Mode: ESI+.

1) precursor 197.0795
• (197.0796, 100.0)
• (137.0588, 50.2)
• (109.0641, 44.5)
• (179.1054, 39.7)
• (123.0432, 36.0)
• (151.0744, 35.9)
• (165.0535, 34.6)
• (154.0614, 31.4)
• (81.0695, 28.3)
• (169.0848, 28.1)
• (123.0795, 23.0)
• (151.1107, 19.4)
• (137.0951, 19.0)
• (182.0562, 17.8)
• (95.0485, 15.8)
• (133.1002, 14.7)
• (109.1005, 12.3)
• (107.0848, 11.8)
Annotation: Ion formula C10H13O4+; adduct and structure open. Eluted at 336 s.
Peak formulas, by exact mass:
  81.0695 = C6H9+
  95.0485 = C6H7O+
  107.0848 = C8H11+
  109.0641 = C7H9O+
  109.1005 = C8H13+
  123.0432 = C7H7O2+
  123.0795 = C8H11O+
  137.0588 = C8H9O2+
  151.0744 = C9H11O2+
  154.0614 = C8H10O3+•
  165.0535 = C9H9O3+
  169.0848 = C9H13O3+
  182.0562 = C9H10O4+•
  197.0796 = C10H13O4+ (precursor)

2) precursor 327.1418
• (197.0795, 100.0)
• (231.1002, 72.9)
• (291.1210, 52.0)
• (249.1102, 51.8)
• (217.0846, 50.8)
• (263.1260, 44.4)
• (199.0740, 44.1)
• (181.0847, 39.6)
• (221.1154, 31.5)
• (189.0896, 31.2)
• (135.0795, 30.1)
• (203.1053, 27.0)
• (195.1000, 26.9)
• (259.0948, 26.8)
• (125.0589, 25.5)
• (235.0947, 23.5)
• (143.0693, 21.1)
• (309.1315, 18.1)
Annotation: Likely formula C16H22O7 ([M+H]+, ion C16H23O7+). Eluted at 337 s.
Peak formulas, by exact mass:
  125.0589 = C7H9O2+
  135.0795 = C9H11O+
  143.0693 = C7H11O3+
  181.0847 = C10H13O3+
  189.0896 = C12H13O2+
  195.1000 = C11H15O3+
  197.0795 = C10H13O4+
  199.0740 = C13H11O2+
  203.1053 = C13H15O2+
  217.0846 = C13H13O3+
  221.1154 = C13H17O3+
  231.1002 = C14H15O3+
  235.0947 = C13H15O4+
  249.1102 = C14H17O4+
  259.0948 = C15H15O4+
  263.1260 = C15H19O4+
  291.1210 = C16H19O5+
  309.1315 = C16H21O6+
Candidates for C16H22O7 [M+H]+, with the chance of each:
  COC1=C(OC)C(=O)C(CCC(C)(O)CCC(=O)O)=C(C)C1=O (in silico), p=13%
  Boletunone A, COCC1=CCC2(C)C(O)C3C(C)COC(=O)C3OC2(O)C1=O, p=4%
  not listed, p=83%

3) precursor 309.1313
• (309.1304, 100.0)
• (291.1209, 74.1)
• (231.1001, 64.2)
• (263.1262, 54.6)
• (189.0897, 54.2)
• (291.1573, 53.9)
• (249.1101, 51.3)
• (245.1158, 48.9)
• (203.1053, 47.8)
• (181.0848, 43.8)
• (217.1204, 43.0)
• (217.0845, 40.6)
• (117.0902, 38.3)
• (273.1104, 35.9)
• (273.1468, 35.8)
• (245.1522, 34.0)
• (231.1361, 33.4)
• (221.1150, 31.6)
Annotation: Ion formula C16H21O6+; adduct and structure open. May be an in-source fragment of scan 2. Eluted at 337 s.
Peak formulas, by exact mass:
  117.0902 = C6H13O2+
  181.0848 = C10H13O3+
  189.0897 = C12H13O2+
  203.1053 = C13H15O2+
  217.0845 = C13H13O3+
  217.1204 = C14H17O2+
  221.1150 = C13H17O3+
  231.1001 = C14H15O3+
  231.1361 = C15H19O2+
  245.1158 = C15H17O3+
  249.1101 = C14H17O4+
  263.1262 = C15H19O4+
  273.1104 = C16H17O4+
  291.1209 = C16H19O5+
  309.1304 = C16H21O6+ (precursor)

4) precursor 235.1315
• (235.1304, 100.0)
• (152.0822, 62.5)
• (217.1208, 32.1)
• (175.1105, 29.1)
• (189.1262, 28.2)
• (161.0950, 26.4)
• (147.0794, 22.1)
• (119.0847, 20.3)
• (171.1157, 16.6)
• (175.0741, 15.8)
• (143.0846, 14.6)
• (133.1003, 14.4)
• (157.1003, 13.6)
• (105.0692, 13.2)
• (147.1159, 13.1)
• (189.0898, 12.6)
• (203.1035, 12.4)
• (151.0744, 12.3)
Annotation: Ion formula C14H19O3+; adduct and structure open. Eluted at 337 s.
Peak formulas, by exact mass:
  105.0692 = C8H9+
  119.0847 = C9H11+
  133.1003 = C10H13+
  143.0846 = C11H11+
  147.0794 = C10H11O+
  147.1159 = C11H15+
  151.0744 = C9H11O2+
  152.0822 = C9H12O2+•
  157.1003 = C12H13+
  161.0950 = C11H13O+
  171.1157 = C13H15+
  175.0741 = C11H11O2+
  175.1105 = C12H15O+
  189.0898 = C12H13O2+
  189.1262 = C13H17O+
  217.1208 = C14H17O2+
  235.1304 = C14H19O3+ (precursor)

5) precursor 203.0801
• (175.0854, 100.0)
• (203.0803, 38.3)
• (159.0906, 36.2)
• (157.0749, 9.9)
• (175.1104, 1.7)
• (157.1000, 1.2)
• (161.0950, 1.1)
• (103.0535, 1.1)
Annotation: Likely formula C11H10N2O2 ([M+H]+, ion C11H11N2O2+). Eluted at 338 s.
Peak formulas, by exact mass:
  157.0749 = C10H9N2+
  159.0906 = C10H11N2+
  175.0854 = C10H11N2O+
  203.0803 = C11H11N2O2+ (precursor)
Candidates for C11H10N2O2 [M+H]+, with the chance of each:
  6,7-dimethylquinoxaline-2-carboxylic acid, Cc1cc2ncc(C(=O)O)nc2cc1C, p=29%
  not listed, p=71%

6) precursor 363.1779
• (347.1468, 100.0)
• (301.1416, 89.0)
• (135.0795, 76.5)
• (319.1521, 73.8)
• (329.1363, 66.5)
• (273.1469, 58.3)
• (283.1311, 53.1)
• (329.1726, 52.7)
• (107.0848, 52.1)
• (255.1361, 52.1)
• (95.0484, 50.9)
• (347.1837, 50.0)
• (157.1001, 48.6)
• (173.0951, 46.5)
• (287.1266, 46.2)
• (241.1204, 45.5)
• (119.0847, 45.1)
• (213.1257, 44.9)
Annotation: Ion formula C20H27O6+; adduct and structure open. Eluted at 339 s.
Peak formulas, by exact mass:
  95.0484 = C6H7O+
  107.0848 = C8H11+
  119.0847 = C9H11+
  135.0795 = C9H11O+
  157.1001 = C12H13+
  173.0951 = C12H13O+
  213.1257 = C15H17O+
  241.1204 = C16H17O2+
  255.1361 = C17H19O2+
  273.1469 = C17H21O3+
  283.1311 = C18H19O3+
  287.1266 = C17H19O4+
  301.1416 = C18H21O4+
  319.1521 = C18H23O5+
  329.1363 = C19H21O5+
  347.1468 = C19H23O6+

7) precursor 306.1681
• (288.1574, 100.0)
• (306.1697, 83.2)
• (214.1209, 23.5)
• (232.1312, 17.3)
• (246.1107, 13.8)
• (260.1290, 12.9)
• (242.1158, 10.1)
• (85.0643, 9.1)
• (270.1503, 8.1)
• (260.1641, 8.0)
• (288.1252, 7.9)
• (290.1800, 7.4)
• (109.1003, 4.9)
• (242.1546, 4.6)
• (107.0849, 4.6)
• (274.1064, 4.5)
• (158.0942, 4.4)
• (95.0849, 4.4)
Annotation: Likely formula C17H23NO4 ([M+H]+, ion C17H24NO4+). Eluted at 339 s.
Peak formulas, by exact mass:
  85.0643 = C5H9O+
  95.0849 = C7H11+
  107.0849 = C8H11+
  109.1003 = C8H13+
  214.1209 = C14H16NO+
  232.1312 = C14H18NO2+
  242.1158 = C15H16NO2+
  246.1107 = C14H16NO3+
  288.1574 = C17H22NO3+
  306.1697 = C17H24NO4+ (precursor)

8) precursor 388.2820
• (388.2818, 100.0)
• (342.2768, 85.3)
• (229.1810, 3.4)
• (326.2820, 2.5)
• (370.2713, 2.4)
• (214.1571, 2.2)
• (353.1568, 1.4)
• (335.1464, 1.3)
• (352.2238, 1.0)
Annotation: Ion formula C24H38NO3+; adduct and structure open. Eluted at 343 s.
Peak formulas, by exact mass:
  342.2768 = C23H36NO+
  388.2818 = C24H38NO3+ (precursor)

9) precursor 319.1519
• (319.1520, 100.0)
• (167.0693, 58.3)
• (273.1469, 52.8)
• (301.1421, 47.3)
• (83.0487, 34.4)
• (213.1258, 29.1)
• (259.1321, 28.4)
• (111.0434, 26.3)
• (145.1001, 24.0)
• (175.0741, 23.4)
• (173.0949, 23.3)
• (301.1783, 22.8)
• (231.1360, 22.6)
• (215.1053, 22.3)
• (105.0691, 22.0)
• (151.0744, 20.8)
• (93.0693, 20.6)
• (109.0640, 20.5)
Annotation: Ion formula C18H23O5+; adduct and structure open. Eluted at 343 s.
Peak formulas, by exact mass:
  83.0487 = C5H7O+
  93.0693 = C7H9+
  105.0691 = C8H9+
  109.0640 = C7H9O+
  111.0434 = C6H7O2+
  145.1001 = C11H13+
  151.0744 = C9H11O2+
  167.0693 = C9H11O3+
  173.0949 = C12H13O+
  175.0741 = C11H11O2+
  213.1258 = C15H17O+
  215.1053 = C14H15O2+
  231.1360 = C15H19O2+
  259.1321 = C16H19O3+
  273.1469 = C17H21O3+
  301.1421 = C18H21O4+
  319.1520 = C18H23O5+ (precursor)

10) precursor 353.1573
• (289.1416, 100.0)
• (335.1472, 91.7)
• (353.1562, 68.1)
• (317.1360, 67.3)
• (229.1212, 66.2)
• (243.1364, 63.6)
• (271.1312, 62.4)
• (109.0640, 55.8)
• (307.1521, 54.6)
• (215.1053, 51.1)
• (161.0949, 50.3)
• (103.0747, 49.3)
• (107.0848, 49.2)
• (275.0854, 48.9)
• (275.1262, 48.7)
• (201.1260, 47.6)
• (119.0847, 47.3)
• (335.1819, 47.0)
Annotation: Likely formula C18H24O7 ([M+H]+, ion C18H25O7+). Eluted at 344 s.
Peak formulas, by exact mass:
  103.0747 = C5H11O2+
  107.0848 = C8H11+
  109.0640 = C7H9O+
  119.0847 = C9H11+
  161.0949 = C11H13O+
  201.1260 = C14H17O+
  215.1053 = C14H15O2+
  229.1212 = C15H17O2+
  243.1364 = C16H19O2+
  271.1312 = C17H19O3+
  275.1262 = C16H19O4+
  289.1416 = C17H21O4+
  307.1521 = C17H23O5+
  317.1360 = C18H21O5+
  335.1472 = C18H23O6+
  353.1562 = C18H25O7+ (precursor)

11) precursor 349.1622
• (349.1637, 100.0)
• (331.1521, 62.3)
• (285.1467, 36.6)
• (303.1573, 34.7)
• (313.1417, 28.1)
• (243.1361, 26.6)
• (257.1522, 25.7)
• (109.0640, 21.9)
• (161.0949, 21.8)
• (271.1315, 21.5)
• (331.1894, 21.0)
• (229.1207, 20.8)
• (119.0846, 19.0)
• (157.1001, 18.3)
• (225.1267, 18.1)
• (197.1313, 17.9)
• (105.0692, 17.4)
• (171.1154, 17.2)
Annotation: Likely formula C19H24O6 ([M+H]+, ion C19H25O6+). Eluted at 344 s.
Peak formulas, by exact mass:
  105.0692 = C8H9+
  109.0640 = C7H9O+
  119.0846 = C9H11+
  157.1001 = C12H13+
  161.0949 = C11H13O+
  171.1154 = C13H15+
  197.1313 = C15H17+
  225.1267 = C16H17O+
  229.1207 = C15H17O2+
  243.1361 = C16H19O2+
  257.1522 = C17H21O2+
  271.1315 = C17H19O3+
  285.1467 = C18H21O3+
  303.1573 = C18H23O4+
  313.1417 = C19H21O4+
  331.1521 = C19H23O5+
  349.1637 = C19H25O6+ (precursor)

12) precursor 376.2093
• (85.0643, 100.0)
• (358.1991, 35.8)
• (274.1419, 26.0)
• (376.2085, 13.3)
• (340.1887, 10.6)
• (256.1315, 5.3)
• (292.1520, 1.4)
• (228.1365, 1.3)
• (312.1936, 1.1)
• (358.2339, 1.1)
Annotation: Ion formula C21H30NO5+; adduct and structure open. Eluted at 345 s.
Peak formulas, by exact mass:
  85.0643 = C5H9O+
  256.1315 = C16H18NO2+
  274.1419 = C16H20NO3+
  340.1887 = C21H26NO3+
  358.1991 = C21H28NO4+
  376.2085 = C21H30NO5+ (precursor)

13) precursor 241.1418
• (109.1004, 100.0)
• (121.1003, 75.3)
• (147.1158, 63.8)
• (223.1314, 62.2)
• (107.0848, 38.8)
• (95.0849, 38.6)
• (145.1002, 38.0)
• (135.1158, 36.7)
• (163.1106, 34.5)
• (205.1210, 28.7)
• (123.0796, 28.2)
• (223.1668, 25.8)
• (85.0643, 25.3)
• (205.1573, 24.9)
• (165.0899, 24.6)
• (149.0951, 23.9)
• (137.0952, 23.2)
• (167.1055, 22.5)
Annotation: Ion formula C13H21O4+; adduct and structure open. Eluted at 346 s.
Peak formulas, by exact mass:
  85.0643 = C5H9O+
  95.0849 = C7H11+
  107.0848 = C8H11+
  109.1004 = C8H13+
  121.1003 = C9H13+
  123.0796 = C8H11O+
  135.1158 = C10H15+
  137.0952 = C9H13O+
  145.1002 = C11H13+
  147.1158 = C11H15+
  149.0951 = C10H13O+
  163.1106 = C11H15O+
  165.0899 = C10H13O2+
  167.1055 = C10H15O2+
  205.1210 = C13H17O2+
  223.1314 = C13H19O3+

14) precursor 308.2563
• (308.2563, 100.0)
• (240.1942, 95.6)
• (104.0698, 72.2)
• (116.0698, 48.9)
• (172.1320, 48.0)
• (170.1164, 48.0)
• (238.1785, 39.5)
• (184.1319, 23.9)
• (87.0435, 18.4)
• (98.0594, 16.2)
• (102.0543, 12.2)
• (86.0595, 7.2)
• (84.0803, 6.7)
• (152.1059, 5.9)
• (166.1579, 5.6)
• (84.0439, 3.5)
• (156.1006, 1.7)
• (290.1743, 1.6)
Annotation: Ion formula C19H34NO2+; adduct and structure open. Eluted at 346 s.
Peak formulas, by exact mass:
  84.0803 = C5H10N+
  86.0595 = C4H8NO+
  87.0435 = C4H7O2+
  98.0594 = C5H8NO+
  102.0543 = C4H8NO2+
  104.0698 = C4H10NO2+
  116.0698 = C5H10NO2+
  152.1059 = C9H14NO+
  166.1579 = C11H20N+
  170.1164 = C9H16NO2+
  172.1320 = C9H18NO2+
  184.1319 = C10H18NO2+
  238.1785 = C14H24NO2+
  240.1942 = C14H26NO2+
  308.2563 = C19H34NO2+ (precursor)

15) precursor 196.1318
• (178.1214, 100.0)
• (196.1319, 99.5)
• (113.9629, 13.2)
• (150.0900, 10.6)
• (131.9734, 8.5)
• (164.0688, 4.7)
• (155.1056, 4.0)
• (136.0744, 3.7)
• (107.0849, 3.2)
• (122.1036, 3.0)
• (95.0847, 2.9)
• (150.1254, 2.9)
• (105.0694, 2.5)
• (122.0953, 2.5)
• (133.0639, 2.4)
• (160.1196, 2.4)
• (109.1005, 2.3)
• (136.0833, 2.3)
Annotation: Ion formula C11H18NO2+; adduct and structure open. Eluted at 347 s.
Peak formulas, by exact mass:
  150.0900 = C9H12NO+
  155.1056 = C9H15O2+
  178.1214 = C11H16NO+
  196.1319 = C11H18NO2+ (precursor)

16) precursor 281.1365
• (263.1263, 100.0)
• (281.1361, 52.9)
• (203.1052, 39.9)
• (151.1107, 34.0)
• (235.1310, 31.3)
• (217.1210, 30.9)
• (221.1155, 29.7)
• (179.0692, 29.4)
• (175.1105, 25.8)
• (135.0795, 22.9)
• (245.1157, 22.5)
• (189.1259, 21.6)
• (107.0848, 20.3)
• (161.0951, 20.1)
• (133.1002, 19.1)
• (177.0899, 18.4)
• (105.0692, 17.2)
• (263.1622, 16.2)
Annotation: Likely formula C15H20O5 ([M+H]+, ion C15H21O5+). Eluted at 349 s.
Peak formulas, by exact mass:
  105.0692 = C8H9+
  107.0848 = C8H11+
  133.1002 = C10H13+
  135.0795 = C9H11O+
  151.1107 = C10H15O+
  161.0951 = C11H13O+
  175.1105 = C12H15O+
  177.0899 = C11H13O2+
  179.0692 = C10H11O3+
  189.1259 = C13H17O+
  203.1052 = C13H15O2+
  217.1210 = C14H17O2+
  221.1155 = C13H17O3+
  235.1310 = C14H19O3+
  245.1157 = C15H17O3+
  263.1263 = C15H19O4+
  281.1361 = C15H21O5+ (precursor)

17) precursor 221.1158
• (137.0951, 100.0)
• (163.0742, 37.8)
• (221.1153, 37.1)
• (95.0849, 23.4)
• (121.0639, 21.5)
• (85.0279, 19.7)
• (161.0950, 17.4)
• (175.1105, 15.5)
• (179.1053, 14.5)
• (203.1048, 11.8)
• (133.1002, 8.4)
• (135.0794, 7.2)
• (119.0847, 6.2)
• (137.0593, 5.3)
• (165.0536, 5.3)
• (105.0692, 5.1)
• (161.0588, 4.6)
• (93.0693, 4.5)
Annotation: Ion formula C13H17O3+; adduct and structure open. Co-elutes with scan 16, which gives this ion as a fragment: possibly formed in the source. Eluted at 350 s.
Peak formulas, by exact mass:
  85.0279 = C4H5O2+
  93.0693 = C7H9+
  95.0849 = C7H11+
  105.0692 = C8H9+
  119.0847 = C9H11+
  121.0639 = C8H9O+
  133.1002 = C10H13+
  135.0794 = C9H11O+
  137.0593 = C8H9O2+
  137.0951 = C9H13O+
  161.0588 = C10H9O2+
  161.0950 = C11H13O+
  163.0742 = C10H11O2+
  165.0536 = C9H9O3+
  175.1105 = C12H15O+
  179.1053 = C11H15O2+
  203.1048 = C13H15O2+
  221.1153 = C13H17O3+ (precursor)

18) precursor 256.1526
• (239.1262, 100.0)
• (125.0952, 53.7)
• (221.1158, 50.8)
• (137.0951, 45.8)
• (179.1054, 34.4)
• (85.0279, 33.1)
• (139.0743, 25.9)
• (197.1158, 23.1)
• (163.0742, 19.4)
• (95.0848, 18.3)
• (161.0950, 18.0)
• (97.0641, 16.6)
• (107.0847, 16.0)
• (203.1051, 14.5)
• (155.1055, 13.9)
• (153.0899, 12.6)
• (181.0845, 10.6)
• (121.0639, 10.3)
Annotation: Likely formula C13H18O4 ([M+NH4]+, ion C13H22NO4+). Eluted at 351 s.
Peak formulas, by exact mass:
  85.0279 = C4H5O2+
  95.0848 = C7H11+
  97.0641 = C6H9O+
  107.0847 = C8H11+
  121.0639 = C8H9O+
  125.0952 = C8H13O+
  137.0951 = C9H13O+
  139.0743 = C8H11O2+
  153.0899 = C9H13O2+
  155.1055 = C9H15O2+
  161.0950 = C11H13O+
  163.0742 = C10H11O2+
  179.1054 = C11H15O2+
  181.0845 = C10H13O3+
  197.1158 = C11H17O3+
  203.1051 = C13H15O2+
  221.1158 = C13H17O3+
  239.1262 = C13H19O4+

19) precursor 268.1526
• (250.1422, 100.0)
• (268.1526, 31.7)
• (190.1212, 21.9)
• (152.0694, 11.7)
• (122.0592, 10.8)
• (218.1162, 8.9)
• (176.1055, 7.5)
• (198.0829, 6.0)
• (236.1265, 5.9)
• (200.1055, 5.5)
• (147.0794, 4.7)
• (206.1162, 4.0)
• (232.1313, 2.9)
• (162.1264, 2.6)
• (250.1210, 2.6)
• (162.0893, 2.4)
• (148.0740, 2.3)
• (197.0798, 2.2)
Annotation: Likely formula C14H21NO4 ([M+H]+, ion C14H22NO4+). Eluted at 352 s.
Peak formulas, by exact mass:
  122.0592 = C7H8NO+
  147.0794 = C10H11O+
  152.0694 = C8H10NO2+
  176.1055 = C11H14NO+
  190.1212 = C12H16NO+
  200.1055 = C13H14NO+
  218.1162 = C13H16NO2+
  236.1265 = C13H18NO3+
  250.1422 = C14H20NO3+
  268.1526 = C14H22NO4+ (precursor)

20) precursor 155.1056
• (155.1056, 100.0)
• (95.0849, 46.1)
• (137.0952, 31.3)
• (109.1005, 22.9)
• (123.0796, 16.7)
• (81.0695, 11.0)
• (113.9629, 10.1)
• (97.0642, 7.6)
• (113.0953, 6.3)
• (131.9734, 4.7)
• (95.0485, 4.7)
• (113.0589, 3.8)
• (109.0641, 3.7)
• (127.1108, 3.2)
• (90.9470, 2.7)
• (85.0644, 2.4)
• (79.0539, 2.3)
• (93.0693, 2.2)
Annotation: Ion formula C9H15O2+; adduct and structure open. Eluted at 353 s.
Peak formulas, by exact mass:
  79.0539 = C6H7+
  81.0695 = C6H9+
  85.0644 = C5H9O+
  93.0693 = C7H9+
  95.0485 = C6H7O+
  95.0849 = C7H11+
  97.0642 = C6H9O+
  109.0641 = C7H9O+
  109.1005 = C8H13+
  113.0589 = C6H9O2+
  113.0953 = C7H13O+
  123.0796 = C8H11O+
  127.1108 = C8H15O+
  137.0952 = C9H13O+
  155.1056 = C9H15O2+ (precursor)

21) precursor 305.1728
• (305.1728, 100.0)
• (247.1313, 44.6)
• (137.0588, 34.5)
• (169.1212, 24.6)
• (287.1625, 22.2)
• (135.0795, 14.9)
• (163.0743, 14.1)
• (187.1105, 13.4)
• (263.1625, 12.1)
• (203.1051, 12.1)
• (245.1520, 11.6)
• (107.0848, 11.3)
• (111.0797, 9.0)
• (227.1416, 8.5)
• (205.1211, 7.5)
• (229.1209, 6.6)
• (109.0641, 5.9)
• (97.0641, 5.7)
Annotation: Ion formula C18H25O4+; adduct and structure open. Eluted at 354 s.
Peak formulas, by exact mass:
  97.0641 = C6H9O+
  107.0848 = C8H11+
  109.0641 = C7H9O+
  111.0797 = C7H11O+
  135.0795 = C9H11O+
  137.0588 = C8H9O2+
  163.0743 = C10H11O2+
  169.1212 = C10H17O2+
  187.1105 = C13H15O+
  203.1051 = C13H15O2+
  205.1211 = C13H17O2+
  227.1416 = C16H19O+
  229.1209 = C15H17O2+
  245.1520 = C16H21O2+
  247.1313 = C15H19O3+
  263.1625 = C16H23O3+
  287.1625 = C18H23O3+
  305.1728 = C18H25O4+ (precursor)

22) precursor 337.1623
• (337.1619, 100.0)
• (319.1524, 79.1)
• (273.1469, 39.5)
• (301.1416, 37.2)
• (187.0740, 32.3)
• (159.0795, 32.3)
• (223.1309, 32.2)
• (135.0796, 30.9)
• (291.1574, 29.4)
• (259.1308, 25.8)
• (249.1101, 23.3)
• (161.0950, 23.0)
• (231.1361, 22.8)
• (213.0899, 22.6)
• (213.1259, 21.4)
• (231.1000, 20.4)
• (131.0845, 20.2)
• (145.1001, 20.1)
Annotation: Likely formula C18H24O6 ([M+H]+, ion C18H25O6+). Eluted at 354 s.
Peak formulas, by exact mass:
  131.0845 = C10H11+
  135.0796 = C9H11O+
  145.1001 = C11H13+
  159.0795 = C11H11O+
  161.0950 = C11H13O+
  187.0740 = C12H11O2+
  213.1259 = C15H17O+
  223.1309 = C13H19O3+
  231.1000 = C14H15O3+
  231.1361 = C15H19O2+
  249.1101 = C14H17O4+
  259.1308 = C16H19O3+
  273.1469 = C17H21O3+
  291.1574 = C17H23O4+
  301.1416 = C18H21O4+
  319.1524 = C18H23O5+
  337.1619 = C18H25O6+ (precursor)

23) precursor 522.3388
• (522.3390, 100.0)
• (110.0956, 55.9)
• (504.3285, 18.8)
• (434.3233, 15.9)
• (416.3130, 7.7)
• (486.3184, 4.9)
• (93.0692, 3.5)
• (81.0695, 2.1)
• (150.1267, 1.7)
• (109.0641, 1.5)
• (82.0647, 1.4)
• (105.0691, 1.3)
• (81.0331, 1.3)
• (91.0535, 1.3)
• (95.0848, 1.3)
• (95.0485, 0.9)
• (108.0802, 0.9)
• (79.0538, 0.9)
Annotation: Ion formula C29H48NO7+; adduct and structure open. Eluted at 355 s.
Peak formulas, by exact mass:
  93.0692 = C7H9+
  110.0956 = C7H12N+
  416.3130 = C26H42NO3+
  434.3233 = C26H44NO4+
  486.3184 = C29H44NO5+
  504.3285 = C29H46NO6+
  522.3390 = C29H48NO7+ (precursor)

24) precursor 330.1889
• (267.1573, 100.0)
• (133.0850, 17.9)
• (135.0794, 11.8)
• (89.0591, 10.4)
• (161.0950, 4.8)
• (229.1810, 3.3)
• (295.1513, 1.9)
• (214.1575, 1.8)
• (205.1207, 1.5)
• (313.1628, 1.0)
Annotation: Ion formula C16H28NO6+; adduct and structure open. Eluted at 355 s.
Peak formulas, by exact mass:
  89.0591 = C4H9O2+
  133.0850 = C6H13O3+
  135.0794 = C9H11O+
  161.0950 = C11H13O+
  267.1573 = C15H23O4+

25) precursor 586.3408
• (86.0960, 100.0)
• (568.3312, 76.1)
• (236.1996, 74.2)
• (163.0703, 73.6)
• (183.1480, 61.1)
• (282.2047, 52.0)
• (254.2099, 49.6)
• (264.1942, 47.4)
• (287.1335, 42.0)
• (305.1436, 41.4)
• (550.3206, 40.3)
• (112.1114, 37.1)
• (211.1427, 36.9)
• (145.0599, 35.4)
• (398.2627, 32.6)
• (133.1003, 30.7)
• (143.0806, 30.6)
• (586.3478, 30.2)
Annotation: Likely formula C27H47N5O9 ([M+H]+, ion C27H48N5O9+). Class: Peptidomimetics. Eluted at 356 s.
Peak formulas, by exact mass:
  86.0960 = C5H12N+
  112.1114 = C7H14N+
  133.1003 = C10H13+
  143.0806 = C6H11N2O2+
  145.0599 = C5H9N2O3+
  163.0703 = C5H11N2O4+
  183.1480 = C10H19N2O+
  211.1427 = C11H19N2O2+
  236.1996 = C15H26NO+
  254.2099 = C15H28NO2+
  264.1942 = C16H26NO2+
  282.2047 = C16H28NO3+
  287.1335 = C11H19N4O5+
  305.1436 = C11H21N4O6+
  398.2627 = C20H36N3O5+
  550.3206 = C27H44N5O7+
  568.3312 = C27H46N5O8+
  586.3478 = C27H48N5O9+ (precursor)

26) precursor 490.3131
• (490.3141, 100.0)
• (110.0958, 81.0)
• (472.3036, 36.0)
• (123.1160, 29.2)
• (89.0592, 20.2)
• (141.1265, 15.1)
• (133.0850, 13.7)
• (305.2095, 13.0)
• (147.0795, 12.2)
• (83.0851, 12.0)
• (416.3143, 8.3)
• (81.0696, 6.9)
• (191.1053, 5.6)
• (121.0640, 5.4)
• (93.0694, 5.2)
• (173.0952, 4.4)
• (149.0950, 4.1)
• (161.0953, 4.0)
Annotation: Tentative composition C28H44NO6+. Eluted at 356 s.
Peak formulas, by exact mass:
  81.0696 = C6H9+
  83.0851 = C6H11+
  93.0694 = C7H9+
  110.0958 = C7H12N+
  121.0640 = C8H9O+
  123.1160 = C9H15+
  141.1265 = C9H17O+
  147.0795 = C10H11O+
  149.0950 = C10H13O+
  161.0953 = C11H13O+
  173.0952 = C12H13O+
  191.1053 = C12H15O2+
  305.2095 = C19H29O3+
  416.3143 = C26H42NO3+
  472.3036 = C28H42NO5+
  490.3141 = C28H44NO6+ (precursor)

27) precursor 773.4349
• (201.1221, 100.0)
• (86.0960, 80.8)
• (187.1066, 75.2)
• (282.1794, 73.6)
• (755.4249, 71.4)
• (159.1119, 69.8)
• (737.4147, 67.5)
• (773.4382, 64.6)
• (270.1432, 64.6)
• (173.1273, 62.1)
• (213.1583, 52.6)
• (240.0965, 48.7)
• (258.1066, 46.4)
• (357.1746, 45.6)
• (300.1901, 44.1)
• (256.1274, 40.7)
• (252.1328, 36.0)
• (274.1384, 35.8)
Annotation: Ion formula C34H61N8O12+; adduct and structure open. Class: Carboxylic acids and derivatives. Eluted at 357 s.
Peak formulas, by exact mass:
  86.0960 = C5H12N+
  159.1119 = C7H15N2O2+
  173.1273 = C8H17N2O2+
  187.1066 = C8H15N2O3+
  201.1221 = C9H17N2O3+
  213.1583 = C11H21N2O2+
  240.0965 = C10H14N3O4+
  252.1328 = C12H18N3O3+
  256.1274 = C11H18N3O4+
  258.1066 = C10H16N3O5+
  270.1432 = C12H20N3O4+
  282.1794 = C14H24N3O3+
  300.1901 = C14H26N3O4+
  357.1746 = C15H25N4O6+
  737.4147 = C34H57N8O10+
  755.4249 = C34H59N8O11+
  773.4382 = C34H61N8O12+ (precursor)

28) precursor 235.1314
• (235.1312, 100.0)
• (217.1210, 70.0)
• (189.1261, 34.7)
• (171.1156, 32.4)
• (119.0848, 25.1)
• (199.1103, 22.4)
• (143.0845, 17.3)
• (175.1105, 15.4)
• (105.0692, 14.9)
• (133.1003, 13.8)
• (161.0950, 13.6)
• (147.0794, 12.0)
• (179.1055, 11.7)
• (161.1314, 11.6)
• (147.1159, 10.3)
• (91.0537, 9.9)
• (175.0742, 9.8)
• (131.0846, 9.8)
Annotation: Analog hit: Damsin | C=C1C(=O)OC2C1CCC(C)C1CCC(=O)C12C | [M+H]+ | delta -14.0157 | -CH2. Ion C14H19O3+, neutral C14H18O3. Suggests one CH2 fewer (demethylated form or lower homolog). The link is tentative. Eluted at 359 s.
Peak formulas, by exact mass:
  91.0537 = C7H7+
  105.0692 = C8H9+
  119.0848 = C9H11+
  131.0846 = C10H11+
  133.1003 = C10H13+
  143.0845 = C11H11+
  147.0794 = C10H11O+
  147.1159 = C11H15+
  161.0950 = C11H13O+
  161.1314 = C12H17+
  171.1156 = C13H15+
  175.0742 = C11H11O2+
  175.1105 = C12H15O+
  189.1261 = C13H17O+
  199.1103 = C14H15O+
  217.1210 = C14H17O2+
  235.1312 = C14H19O3+ (precursor)

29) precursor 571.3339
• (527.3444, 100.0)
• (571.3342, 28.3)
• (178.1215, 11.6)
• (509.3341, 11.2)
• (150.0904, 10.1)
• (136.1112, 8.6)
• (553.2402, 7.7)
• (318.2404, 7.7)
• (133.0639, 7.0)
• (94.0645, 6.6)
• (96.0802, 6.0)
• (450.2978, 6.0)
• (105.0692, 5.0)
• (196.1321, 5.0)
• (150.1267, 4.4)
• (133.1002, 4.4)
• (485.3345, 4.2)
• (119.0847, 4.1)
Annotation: Likely formula C32H46N2O7 ([M+H]+, ion C32H47N2O7+). Eluted at 359 s.
Peak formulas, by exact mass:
  94.0645 = C6H8N+
  96.0802 = C6H10N+
  105.0692 = C8H9+
  119.0847 = C9H11+
  133.0639 = C9H9O+
  133.1002 = C10H13+
  136.1112 = C9H14N+
  150.0904 = C9H12NO+
  150.1267 = C10H16N+
  178.1215 = C11H16NO+
  196.1321 = C11H18NO2+
  318.2404 = C20H32NO2+
  450.2978 = C29H40NO3+
  485.3345 = C29H45N2O4+
  509.3341 = C31H45N2O4+
  527.3444 = C31H47N2O5+
  571.3342 = C32H47N2O7+ (precursor)

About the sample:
Source given for the study: environmental samples
Mass spectrometer: Q Exactive
Setting: BEAST 2018 mesocosm experiment
Material: seawater dissolved organic matter
Bloom: 3
Extract: PPL solid-phase extraction
Study: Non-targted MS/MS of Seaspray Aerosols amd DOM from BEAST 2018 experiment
